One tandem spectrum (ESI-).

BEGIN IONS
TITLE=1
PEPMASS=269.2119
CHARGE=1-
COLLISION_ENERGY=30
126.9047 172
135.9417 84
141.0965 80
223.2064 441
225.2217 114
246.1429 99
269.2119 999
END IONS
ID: Composition C16H29O3-; not identified further. Confidence 0.97. Retention 268 s.
Fragment ions: m/z 223.2064 C15H27O- | m/z 225.2217 C15H29O- | m/z 269.2119 precursor

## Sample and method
Sample origin: Helicoverpa armigera
Mass spectrometer: Thermo Fusion Tribrid Orbitrap
Preparation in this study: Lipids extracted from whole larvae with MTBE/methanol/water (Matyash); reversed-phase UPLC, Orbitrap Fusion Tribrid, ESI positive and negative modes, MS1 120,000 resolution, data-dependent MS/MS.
Medium: artificial diet
Material: whole larvae
Time: early response (0.5-6 h)
Treatment: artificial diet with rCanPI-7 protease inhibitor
Method: negative mode
Title: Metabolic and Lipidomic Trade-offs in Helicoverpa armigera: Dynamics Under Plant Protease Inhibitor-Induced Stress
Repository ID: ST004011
